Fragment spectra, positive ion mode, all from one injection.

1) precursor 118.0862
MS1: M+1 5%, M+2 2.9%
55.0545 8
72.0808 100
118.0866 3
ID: Ion formula C5H12NO2+; adduct and structure open. Eluted at 5 s. CE 40.
Annotated peaks: m/z 118.0866 C5H12NO2+ (precursor); m/z 72.0808 C4H10N+ (CH2O2 lost); m/z 55.0545 C4H7+ (CH5NO2 lost)

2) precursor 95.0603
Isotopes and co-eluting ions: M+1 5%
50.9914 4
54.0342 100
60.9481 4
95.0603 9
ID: Ion formula C5H7N2+; adduct and structure open. Eluted at 9 s. CE 40.
Annotated peaks: m/z 95.0603 C5H7N2+ (precursor); m/z 54.0342 C3H4N+ (C2H3N lost)

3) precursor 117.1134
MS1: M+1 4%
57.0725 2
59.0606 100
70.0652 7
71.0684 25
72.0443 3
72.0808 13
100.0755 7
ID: Ion formula C4H13N4+; adduct and structure open. Class: Organonitrogen compounds. Eluted at 13 s. CE 40.
Annotated peaks: m/z 59.0606 C2H7N2+ (C2H6N2 lost)

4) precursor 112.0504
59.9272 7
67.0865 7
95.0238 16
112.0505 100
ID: C4H6N3O+; most likely C4H5N3O as [M+H]+. No structure assigned. Eluted at 22 s. CE 40.
Ranked candidates for C4H5N3O [M+H]+: 0.30 Cytosine, N=c1ccnc(O)[nH]1; 0.70 other
Annotated peaks: m/z 112.0505 C4H6N3O+ (precursor); m/z 95.0238 C4H3N2O+ (NH3 lost)

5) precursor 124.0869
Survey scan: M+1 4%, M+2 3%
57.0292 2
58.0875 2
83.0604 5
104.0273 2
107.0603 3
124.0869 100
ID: Ion formula C6H10N3+; adduct and structure open. Eluted at 25 s. CE 40.
Annotated peaks: m/z 124.0869 C6H10N3+ (precursor); m/z 107.0603 C6H7N2+ (NH3 lost); m/z 83.0604 C4H7N2+ (C2H3N lost)

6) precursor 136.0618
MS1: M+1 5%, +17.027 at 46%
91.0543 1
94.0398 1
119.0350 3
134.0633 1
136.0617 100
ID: Ion formula C5H6N5+; adduct and structure open. Eluted at 30 s. CE 40.
Annotated peaks: m/z 136.0617 C5H6N5+ (precursor); m/z 119.0350 C5H3N4+ (NH3 lost); m/z 94.0398 C4H4N3+ (CH2N2 lost)

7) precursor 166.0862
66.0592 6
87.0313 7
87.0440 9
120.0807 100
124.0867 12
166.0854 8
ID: C9H12NO2+; most likely C9H11NO2 as [M+H]+. No structure assigned. Eluted at 34 s. CE 40.
Ranked candidates for C9H11NO2 [M+H]+: 0.30 Phenylalanine, NC(Cc1ccccc1)C(=O)O; 0.70 other
Annotated peaks: m/z 166.0854 C9H12NO2+ (precursor); m/z 120.0807 C8H10N+ (CH2O2 lost); m/z 87.0440 C4H7O2+ (C5H5N lost)

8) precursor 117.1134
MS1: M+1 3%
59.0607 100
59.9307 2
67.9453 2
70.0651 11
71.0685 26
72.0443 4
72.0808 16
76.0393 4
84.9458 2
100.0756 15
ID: Ion formula C4H13N4+; adduct and structure open. Eluted at 40 s. CE 40.
Annotated peaks: m/z 59.0607 C2H7N2+ (C2H6N2 lost)

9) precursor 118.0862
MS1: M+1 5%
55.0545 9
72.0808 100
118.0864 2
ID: Ion formula C5H12NO2+; adduct and structure open. Eluted at 45 s. CE 40.
Annotated peaks: m/z 118.0864 C5H12NO2+ (precursor); m/z 72.0808 C4H10N+ (CH2O2 lost); m/z 55.0545 C4H7+ (CH5NO2 lost)

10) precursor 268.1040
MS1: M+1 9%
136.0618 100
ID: Ion formula probably C10H14N5O4+. Eluted at 59 s. CE 40.
Ranked candidates for C10H13N5O4 [M+H]+: 0.17 2-(hydroxymethyl)-5-(2-imino-1H-purin-9-yl)oxolane-3,4-diol, N=c1nc2c(c[nH]1)ncn2C1OC(CO)C(O)C1O; 0.07 Adenosine, Nc1ncnc2c1ncn2C1OC(CO)C(O)C1O; 0.04 Nc1nncc2c1ncn2C1OC(CO)C(O)C1O; 0.04 2-(6-aminopurin-9-yl)oxane-3,4,5-triol, Nc1ncnc2c1ncn2C1OCC(O)C(O)C1O; 0.68 other
Annotated peaks: m/z 136.0618 C5H6N5+ (C5H8O4 lost)

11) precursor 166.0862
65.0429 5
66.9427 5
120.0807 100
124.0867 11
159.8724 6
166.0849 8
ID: C9H12NO2+; most likely C9H11NO2 as [M+H]+. No structure assigned. Eluted at 61 s. CE 40.
Ranked candidates for C9H11NO2 [M+H]+: 0.30 Phenylalanine, NC(Cc1ccccc1)C(=O)O; 0.70 other
Annotated peaks: m/z 166.0849 C9H12NO2+ (precursor); m/z 120.0807 C8H10N+ (CH2O2 lost)

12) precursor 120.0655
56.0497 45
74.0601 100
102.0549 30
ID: C4H10NO3+; most likely C4H9NO3 as [M+H]+. No structure assigned. Class: Carboxylic acids and derivatives. Eluted at 61 s. CE 40.
Ranked candidates for C4H9NO3 [M+H]+: 0.16 threonine, CC(O)C(N)C(=O)O; 0.84 other
Annotated peaks: m/z 102.0549 C4H8NO2+ (H2O lost); m/z 74.0601 C3H8NO+ (CH2O2 lost); m/z 56.0497 C3H6N+ (CH2O2 + H2O lost)

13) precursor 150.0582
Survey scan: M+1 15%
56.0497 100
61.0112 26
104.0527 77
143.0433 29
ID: C5H12NO2S+; most likely C5H11NO2S as [M+H]+. No structure assigned. Eluted at 81 s. CE 40.
Ranked candidates for C5H11NO2S [M+H]+: 0.48 Methionine, CSCCC(N)C(=O)O; 0.52 other
Annotated peaks: m/z 104.0527 C4H10NS+ (CH2O2 lost); m/z 61.0112 C2H5S+ (C3H7NO2 lost); m/z 56.0497 C3H6N+ (C2H6O2S lost)

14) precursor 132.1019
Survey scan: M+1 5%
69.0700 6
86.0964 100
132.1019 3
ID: C6H14NO2+; most likely C6H13NO2 as [M+H]+. No structure assigned. Eluted at 91 s. CE 40.
Ranked candidates for C6H13NO2 [M+H]+: 0.36 Leucine, CC(C)CC(N)C(=O)O; 0.04 Norleucine, CCCCC(N)C(=O)O; 0.60 other
Annotated peaks: m/z 132.1019 C6H14NO2+ (precursor); m/z 86.0964 C5H12N+ (CH2O2 lost); m/z 69.0700 C5H9+ (CH5NO2 lost)

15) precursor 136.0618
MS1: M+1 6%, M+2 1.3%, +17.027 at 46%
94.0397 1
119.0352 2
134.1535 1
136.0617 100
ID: Ion formula C5H6N5+; adduct and structure open. Eluted at 97 s. CE 40.
Annotated peaks: m/z 136.0617 C5H6N5+ (precursor); m/z 119.0352 C5H3N4+ (NH3 lost); m/z 94.0397 C4H4N3+ (CH2N2 lost)

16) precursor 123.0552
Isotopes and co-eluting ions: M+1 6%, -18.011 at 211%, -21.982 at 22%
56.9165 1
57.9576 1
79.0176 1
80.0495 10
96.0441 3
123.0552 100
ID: C6H7N2O+; most likely C6H6N2O as [M+H]+. No structure assigned. Eluted at 97 s. CE 40.
Ranked candidates for C6H6N2O [M+H]+: 0.48 Nicotinamide, NC(=O)c1cccnc1; 0.35 Isonicotinamide, NC(=O)c1ccncc1; 0.17 other
Annotated peaks: m/z 123.0552 C6H7N2O+ (precursor); m/z 96.0441 C5H6NO+ (HCN lost); m/z 80.0495 C5H6N+ (HNCO lost); m/z 79.0176 C5H3O+ (CH4N2 lost)

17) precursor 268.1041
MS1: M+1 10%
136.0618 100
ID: Ion formula C10H14N5O4+; adduct and structure open. Eluted at 99 s. CE 40.
Ranked candidates for C10H13N5O4 [M+H]+: 0.14 2-(hydroxymethyl)-5-(2-imino-1H-purin-9-yl)oxolane-3,4-diol, N=c1nc2c(c[nH]1)ncn2C1OC(CO)C(O)C1O; 0.07 Adenosine, Nc1ncnc2c1ncn2C1OC(CO)C(O)C1O; 0.05 2-(6-aminopurin-9-yl)oxane-3,4,5-triol, Nc1ncnc2c1ncn2C1OCC(O)C(O)C1O; 0.04 Nc1nncc2c1ncn2C1OC(CO)C(O)C1O; 0.70 other
Annotated peaks: m/z 136.0618 C5H6N5+ (C5H8O4 lost)

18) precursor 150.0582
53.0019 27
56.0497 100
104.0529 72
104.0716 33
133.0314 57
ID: C5H12NO2S+; most likely C5H11NO2S as [M+H]+. No structure assigned. Eluted at 151 s. CE 40.
Ranked candidates for C5H11NO2S [M+H]+: 0.48 Methionine, CSCCC(N)C(=O)O; 0.52 other
Annotated peaks: m/z 133.0314 C5H9O2S+ (NH3 lost); m/z 104.0529 C4H10NS+ (CH2O2 lost); m/z 56.0497 C3H6N+ (C2H6O2S lost); m/z 53.0019 C3HO+ (C2H11NOS lost)

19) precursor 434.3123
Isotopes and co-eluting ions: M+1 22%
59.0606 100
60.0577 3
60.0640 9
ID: Ion formula C23H40N5O3+; adduct and structure open. Another ion of the same compound would help confirm this. Eluted at 179 s. CE 40.
Annotated peaks: m/z 59.0606 C2H7N2+

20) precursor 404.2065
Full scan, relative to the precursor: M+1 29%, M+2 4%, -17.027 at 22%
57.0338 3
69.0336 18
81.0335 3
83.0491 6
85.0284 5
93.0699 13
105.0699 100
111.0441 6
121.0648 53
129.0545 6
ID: C22H30NO6+; most likely C22H26O6 as [M+NH4]+. No structure assigned. Eluted at 181 s. CE 40.
Ranked candidates for C22H26O6 [M+NH4]+: 0.47 Cc1ccc(C2OC3COC(c4ccc(C)cc4)OC3C(C(O)CO)O2)cc1; 0.09 Cc1ccc(C2OCC(C(O)C(O)C3COC(c4ccc(C)cc4)O3)O2)cc1; 0.04 Cc1ccccc1C1OC2COC(c3ccccc3C)OC2C(C(O)CO)O1; 0.03 Cc1ccc(C2OCC(C3OC(c4ccc(C)cc4)OC3C(O)CO)O2)cc1; 0.37 other
Annotated peaks: m/z 129.0545 C6H9O3+; m/z 121.0648 C8H9O+; m/z 111.0441 C6H7O2+; m/z 105.0699 C8H9+; m/z 93.0699 C7H9+; m/z 85.0284 C4H5O2+; m/z 83.0491 C5H7O+; m/z 69.0336 C4H5O+

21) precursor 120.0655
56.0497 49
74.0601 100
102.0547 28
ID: C4H10NO3+; most likely C4H9NO3 as [M+H]+. No structure assigned. Eluted at 183 s. CE 40.
Ranked candidates for C4H9NO3 [M+H]+: 0.16 threonine, CC(O)C(N)C(=O)O; 0.84 other
Annotated peaks: m/z 102.0547 C4H8NO2+ (H2O lost); m/z 74.0601 C3H8NO+ (CH2O2 lost); m/z 56.0497 C3H6N+ (CH2O2 + H2O lost)

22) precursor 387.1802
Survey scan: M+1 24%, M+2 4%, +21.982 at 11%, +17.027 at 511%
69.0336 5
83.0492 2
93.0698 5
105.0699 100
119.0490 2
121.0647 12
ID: Ion formula C22H27O6+; adduct and structure open. Eluted at 187 s. CE 40.
Annotated peaks: m/z 121.0647 C8H9O+; m/z 105.0699 C8H9+; m/z 93.0698 C7H9+; m/z 69.0336 C4H5O+

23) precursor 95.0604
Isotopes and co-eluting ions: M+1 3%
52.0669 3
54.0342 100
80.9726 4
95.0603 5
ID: Ion formula C5H7N2+; adduct and structure open. Eluted at 191 s. CE 40.
Annotated peaks: m/z 95.0603 C5H7N2+ (precursor); m/z 54.0342 C3H4N+ (C2H3N lost)

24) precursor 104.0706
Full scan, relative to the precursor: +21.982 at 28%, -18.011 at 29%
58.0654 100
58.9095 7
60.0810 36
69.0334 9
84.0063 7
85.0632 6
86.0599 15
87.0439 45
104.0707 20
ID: Ion formula C4H10NO2+; adduct and structure open. Eluted at 196 s. CE 40.
Annotated peaks: m/z 104.0707 C4H10NO2+ (precursor); m/z 87.0439 C4H7O2+ (NH3 lost); m/z 86.0599 C4H8NO+ (H2O lost); m/z 69.0334 C4H5O+ (H2O + NH3 lost); m/z 60.0810 C3H10N+ (CO2 lost); m/z 58.0654 C3H8N+ (CH2O2 lost)

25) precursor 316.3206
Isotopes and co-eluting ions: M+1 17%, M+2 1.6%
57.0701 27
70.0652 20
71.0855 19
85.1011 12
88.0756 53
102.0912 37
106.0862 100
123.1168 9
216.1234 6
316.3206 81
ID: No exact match. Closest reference: Lauryldiethanolamine, CCCCCCCCCCCCN(CCO)CCO ([M+H]+ 274.2741), shifted by +42.0470 (+C3H6). 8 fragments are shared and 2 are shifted. Ion C19H42NO2+, neutral C19H41NO2. Probably C3H6 more (longer chain); the site is not known. The link is tentative. Eluted at 196 s. CE 40.
Annotated peaks: m/z 316.3206 C19H42NO2+ (precursor); m/z 106.0862 C4H12NO2+; m/z 102.0912 C5H12NO+; m/z 88.0756 C4H10NO+; m/z 85.1011 C6H13+; m/z 71.0855 C5H11+; m/z 70.0652 C4H8N+; m/z 57.0701 C4H9+

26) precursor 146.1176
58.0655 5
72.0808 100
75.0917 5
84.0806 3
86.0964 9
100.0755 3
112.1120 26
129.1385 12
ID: Ion formula C7H16NO2+; adduct and structure open. Eluted at 202 s. CE 40.
Annotated peaks: m/z 86.0964 C5H12N+ (C2H4O2 lost); m/z 72.0808 C4H10N+ (C3H6O2 lost); m/z 58.0655 C3H8N+ (C4H8O2 lost)

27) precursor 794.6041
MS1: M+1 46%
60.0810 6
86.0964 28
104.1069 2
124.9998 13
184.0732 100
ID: Lipid: PC O-38:5 (C46H84NO7P, [M+H]+). Eluted at 207 s. CE 40.
Annotated peaks: m/z 184.0732 C5H15NO4P+; m/z 124.9998 C2H6O4P+; m/z 86.0964 C5H12N+; m/z 60.0810 C3H10N+

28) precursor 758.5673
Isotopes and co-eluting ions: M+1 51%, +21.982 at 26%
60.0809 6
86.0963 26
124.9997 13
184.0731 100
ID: Level 3: PC 34:2 | C42H80NO8P | [M+H]+. Eluted at 215 s. CE 40.
Annotated peaks: m/z 184.0731 C5H15NO4P+; m/z 124.9997 C2H6O4P+; m/z 86.0963 C5H12N+; m/z 60.0809 C3H10N+

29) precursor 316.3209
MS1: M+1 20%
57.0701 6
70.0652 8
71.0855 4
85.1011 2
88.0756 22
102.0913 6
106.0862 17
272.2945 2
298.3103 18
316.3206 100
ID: Level 3: related to the [M+H]+ ion of Lauryldiethanolamine, CCCCCCCCCCCCN(CCO)CCO, with +C3H6 (+42.0470 Da). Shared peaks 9, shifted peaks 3. Likely C19H41NO2, observed as [M+H]+. Most simply C3H6 more (longer chain), position undetermined. The formula is firmer than the structure. Eluted at 219 s. CE 40.
Annotated peaks: m/z 316.3206 C19H42NO2+ (precursor); m/z 298.3103 C19H40NO+ (H2O lost); m/z 272.2945 C17H38NO+ (C2H4O lost); m/z 106.0862 C4H12NO2+; m/z 102.0913 C5H12NO+; m/z 88.0756 C4H10NO+; m/z 85.1011 C6H13+; m/z 71.0855 C5H11+; m/z 70.0652 C4H8N+; m/z 57.0701 C4H9+

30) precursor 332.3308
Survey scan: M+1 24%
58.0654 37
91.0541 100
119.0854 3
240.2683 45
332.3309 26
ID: Ion formula C23H42N+; adduct and structure open. Class: Benzene and substituted derivatives. Eluted at 221 s. CE 40.
Annotated peaks: m/z 332.3309 C23H42N+ (precursor); m/z 240.2683 C16H34N+ (C7H8 lost); m/z 91.0541 C7H7+; m/z 58.0654 C3H8N+

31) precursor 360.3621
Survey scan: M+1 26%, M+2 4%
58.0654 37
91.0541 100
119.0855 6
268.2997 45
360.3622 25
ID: Cetalkonium, CCCCCCCCCCCCCCCC[N+](C)(C)Cc1ccccc1 or a close isomer (C25H46N, [M]+). Eluted at 221 s. CE 40.
Ranked candidates for C25H46N [M]+: 0.97 Cetalkonium, CCCCCCCCCCCCCCCC[N+](C)(C)Cc1ccccc1; 0.03 other
Annotated peaks: m/z 360.3622 C25H46N+ (precursor); m/z 268.2997 C18H38N+ (C7H8 lost); m/z 119.0855 C9H11+; m/z 91.0541 C7H7+; m/z 58.0654 C3H8N+

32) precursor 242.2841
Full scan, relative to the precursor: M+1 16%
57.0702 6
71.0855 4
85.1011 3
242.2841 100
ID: Ion formula C16H36N+; adduct and structure open. Eluted at 223 s. CE 40.
Annotated peaks: m/z 242.2841 C16H36N+ (precursor); m/z 85.1011 C6H13+ (C10H23N lost); m/z 71.0855 C5H11+ (C11H25N lost); m/z 57.0702 C4H9+ (C12H27N lost)

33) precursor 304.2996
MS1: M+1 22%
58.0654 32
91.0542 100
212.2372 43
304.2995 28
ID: Benzododecinium, CCCCCCCCCCCC[N+](C)(C)Cc1ccccc1 or a close isomer (C21H38N, [M]+). Eluted at 223 s. CE 40.
Ranked candidates for C21H38N [M]+: 0.97 Benzododecinium, CCCCCCCCCCCC[N+](C)(C)Cc1ccccc1; 0.03 other
Annotated peaks: m/z 304.2995 C21H38N+ (precursor); m/z 212.2372 C14H30N+ (C7H8 lost); m/z 91.0542 C7H7+; m/z 58.0654 C3H8N+

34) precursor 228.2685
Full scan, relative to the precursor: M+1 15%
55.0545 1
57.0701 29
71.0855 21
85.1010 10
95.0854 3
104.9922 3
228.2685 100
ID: Ion formula C15H34N+; adduct and structure open. Eluted at 232 s. CE 40.
Annotated peaks: m/z 228.2685 C15H34N+ (precursor); m/z 85.1010 C6H13+ (C9H21N lost); m/z 71.0855 C5H11+ (C10H23N lost); m/z 57.0701 C4H9+ (C11H25N lost); m/z 55.0545 C4H7+ (C11H27N lost)

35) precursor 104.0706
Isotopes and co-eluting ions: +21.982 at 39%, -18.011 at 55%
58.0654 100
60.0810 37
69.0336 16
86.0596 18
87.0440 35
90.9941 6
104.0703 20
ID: C4H10NO2+; most likely C4H9NO2 as [M+H]+. No structure assigned. Eluted at 236 s. CE 40.
Annotated peaks: m/z 104.0703 C4H10NO2+ (precursor); m/z 87.0440 C4H7O2+ (NH3 lost); m/z 86.0596 C4H8NO+ (H2O lost); m/z 69.0336 C4H5O+ (H2O + NH3 lost); m/z 60.0810 C3H10N+ (CO2 lost); m/z 58.0654 C3H8N+ (CH2O2 lost)

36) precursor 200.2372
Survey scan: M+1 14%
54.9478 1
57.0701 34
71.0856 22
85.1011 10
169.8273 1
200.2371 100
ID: Ion formula C13H30N+; adduct and structure open. Eluted at 236 s. CE 40.
Annotated peaks: m/z 200.2371 C13H30N+ (precursor); m/z 85.1011 C6H13+ (C7H17N lost); m/z 71.0856 C5H11+ (C8H19N lost); m/z 57.0701 C4H9+ (C9H21N lost)

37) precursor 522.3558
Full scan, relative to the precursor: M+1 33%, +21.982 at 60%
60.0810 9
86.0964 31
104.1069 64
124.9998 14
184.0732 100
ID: LPC 18:1, C26H52NO7P, [M+H]+; lysophosphatidylcholine by its class-specific fragments. Double-bond position and branching are not determined. Eluted at 238 s. CE 40.
Annotated peaks: m/z 184.0732 C5H15NO4P+; m/z 124.9998 C2H6O4P+; m/z 104.1069 C5H14NO+; m/z 86.0964 C5H12N+; m/z 60.0810 C3H10N+

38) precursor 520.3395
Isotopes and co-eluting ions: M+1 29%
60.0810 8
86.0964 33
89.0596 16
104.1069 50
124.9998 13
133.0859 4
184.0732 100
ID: Lipid: LPC 18:2 (C26H50NO7P, [M+H]+). Eluted at 238 s. CE 40.
Annotated peaks: m/z 184.0732 C5H15NO4P+; m/z 124.9998 C2H6O4P+; m/z 104.1069 C5H14NO+; m/z 86.0964 C5H12N+; m/z 60.0810 C3H10N+

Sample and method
Sample origin: Homo sapiens
Instrument: Thermo Q Exactive Plus Orbitrap
Preparation in this study: CD163 magnetic bead isolation of myeloid cells, dried, reconstituted in 50% acetonitrile; HILIC XBridge Amide column, Q Exactive Plus, positive/negative polarity switching, m/z 70-850.
Clinical group: glioblastoma
Material: peripheral blood myeloid cells
Sample: chromatography: HILIC; Water''s Xbridge amide (100 x 3mm, 3.5 um); treatment: PBMC
Dataset: Title: Myeloid cell-derived creatine in the hypoxic niche promotes glioblastoma growth
